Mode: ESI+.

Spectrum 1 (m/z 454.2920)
'89.057': 3
'133.085': 4 = C6H13O3+
'216.062': 6 = C5H15NO6P+
'282.279': 5 = C18H36NO+
'283.288': 3
'313.272': 100 = C19H37O3+
'314.275': 23
'373.205': 3
'393.240': 10 = C19H38O6P+
'394.239': 3
'436.282': 23 = C21H43NO6P+
'437.281': 7
'452.232': 4
'454.293': 66 = C21H45NO7P+ precursor
ID: Lipid: LPE 16:0 (C21H44NO7P, [M+H]+). Eluted at 5.9 min.

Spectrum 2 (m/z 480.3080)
'89.058': 3
'133.083': 3
'142.025': 2
'155.009': 4
'216.061': 7 = C5H15NO6P+
'217.061': 2
'225.182': 3
'265.254': 3
'308.293': 9 = C20H38NO+
'339.225': 4
'339.287': 100 = C21H39O3+
'340.293': 22
'341.298': 7
'419.258': 7
'420.264': 2
'462.297': 33 = C23H45NO6P+
'463.303': 8
'464.305': 3
'467.358': 5
'480.307': 79 = C23H47NO7P+ precursor
ID: Level 3: LPE 18:1 | C23H46NO7P | [M+H]+. Eluted at 6.0 min.

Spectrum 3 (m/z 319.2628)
'79.055': 9
'81.070': 8 = C6H9+
'83.083': 13
'95.048': 20 = C6H7O+
'107.085': 12 = C8H11+
'113.058': 100 = C6H9O2+
'121.099': 20
'135.119': 23
'139.072': 9
'147.118': 19
'148.116': 9
'161.132': 17 = C12H17+
'163.148': 8 = C12H19+
'171.138': 8
'179.140': 9
'185.101': 9
'223.173': 17
'238.119': 9
'259.119': 12
'298.165': 9
'301.257': 24
'319.262': 51 = C21H35O2+ precursor
ID: The ion is C21H35O2+. Eluted at 6.6 min.
Chance of each structure for C21H34O2 [M+H]+: 3alpha-hydroxy-5alpha-pregnan-20-one, CC(=O)C1CCC2C3CCC4CC(O)CCC4(C)C3CCC12C (0.24) | CC(=O)OC1CCC2C3CCC4CCCCC4(C)C3CCC12C (0.10) | CC1(O)CCC2(C)C(CCC3C4CCC(C=O)C4(C)CCC32)C1 (0.08) | none of these (0.58)

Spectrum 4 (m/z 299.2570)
'81.069': 11 = C6H9+
'83.084': 7 = C6H11+
'95.086': 10
'97.101': 10 = C7H13+
'109.101': 12 = C8H13+
'111.116': 12 = C8H15+
'123.116': 10 = C9H15+
'125.132': 8 = C9H17+
'133.099': 8
'141.126': 29 = C9H17O+
'151.112': 9
'153.163': 5 = C11H21+
'181.157': 6 = C12H21O+
'194.158': 4
'235.237': 4
'245.222': 7
'246.232': 5 = C18H30+•
'253.253': 22 = C17H33O+
'254.247': 5
'263.235': 23 = C18H31O+
'281.244': 21 = C18H33O2+
'299.257': 100 = C18H35O3+ precursor
ID: The ion is C18H35O3+. Eluted at 6.7 min.

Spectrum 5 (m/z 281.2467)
'79.055': 11
'81.070': 38 = C6H9+
'83.084': 22 = C6H11+
'95.086': 16
'97.101': 29 = C7H13+
'99.079': 8
'109.100': 21 = C8H13+
'111.112': 12
'112.076': 9
'123.118': 11
'124.111': 10
'131.846': 8
'135.115': 9
'141.126': 100 = C9H17O+
'149.129': 12
'161.136': 11
'169.128': 20
'221.217': 10
'235.241': 12 = C17H31+
'245.224': 11 = C18H29+
'253.252': 26 = C17H33O+
'281.245': 30 = C18H33O2+ precursor
ID: The ion is C18H33O2+. Eluted at 6.7 min.

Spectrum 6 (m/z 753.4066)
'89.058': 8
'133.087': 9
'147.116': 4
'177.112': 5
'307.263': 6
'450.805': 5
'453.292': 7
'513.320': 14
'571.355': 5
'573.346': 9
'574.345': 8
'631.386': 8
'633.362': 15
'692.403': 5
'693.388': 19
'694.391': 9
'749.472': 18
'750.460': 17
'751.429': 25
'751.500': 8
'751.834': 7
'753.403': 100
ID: Unassigned. Eluted at 6.8 min.

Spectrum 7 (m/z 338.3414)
'81.071': 3
'83.086': 9
'95.085': 4 = C7H11+
'97.100': 6 = C7H13+
'107.084': 2 = C8H11+
'111.117': 3 = C8H15+
'121.099': 6 = C9H13+
'128.105': 2 = C7H14NO+
'135.118': 2
'142.121': 3 = C8H16NO+
'156.140': 2
'177.160': 3
'184.171': 2
'198.185': 3 = C12H24NO+
'240.231': 2 = C15H30NO+
'247.241': 2
'254.246': 2 = C16H32NO+
'265.253': 2
'303.305': 5 = C22H39+
'321.314': 20 = C22H41O+
'322.320': 5
'338.340': 100 = C22H44NO+ precursor
ID: Ion C22H44NO+, likely [M+H]+ of C22H43NO; structure open. Class: Fatty Acyls. Eluted at 8.4 min.

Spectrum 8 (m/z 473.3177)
'119.057': 3
'164.125': 4
'173.033': 8
'248.247': 2
'249.066': 62 = C13H14O3P+
'250.066': 7
'305.128': 47 = C17H22O3P+
'306.128': 15
'307.131': 2
'311.289': 2
'351.316': 3
'361.192': 100 = C21H30O3P+
'362.195': 29
'363.185': 3
'363.217': 4
'417.255': 49 = C25H38O3P+
'418.254': 20
'419.267': 2
'427.308': 3
'471.179': 4
'471.331': 21
'473.316': 84 = C29H46O3P+ precursor
ID: Ion C29H46O3P+, likely [M+H]+ of C29H45O3P; structure open. Class: Benzene and substituted derivatives. Eluted at 8.4 min.
Chance of each structure for C29H45O3P [M+H]+: CC(C)(C)c1ccc(OP(C)(=O)Oc2ccc(C(C)(C)C)cc2C(C)(C)C)c(C(C)(C)C)c1 (0.25) | bis(2,4-ditert-butylphenyl) methyl phosphite, COP(Oc1ccc(C(C)(C)C)cc1C(C)(C)C)Oc1ccc(C(C)(C)C)cc1C(C)(C)C (0.14) | Cc1cc(C(C)(C)C)c(OP(O)Oc2ccc(C(C)(C)C)cc2C(C)(C)C)c(C(C)(C)C)c1 (0.11) | none of these (0.50)

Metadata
Sample origin: Homo sapiens
Mass spectrometer: maXis
Study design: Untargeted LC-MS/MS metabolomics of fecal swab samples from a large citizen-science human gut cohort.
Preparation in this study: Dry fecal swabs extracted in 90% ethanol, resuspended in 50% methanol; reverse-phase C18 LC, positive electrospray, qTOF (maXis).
Material: feces
Clinical group: healthy
Extract: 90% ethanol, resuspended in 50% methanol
Title: AmericanGut3K dataset
MassIVE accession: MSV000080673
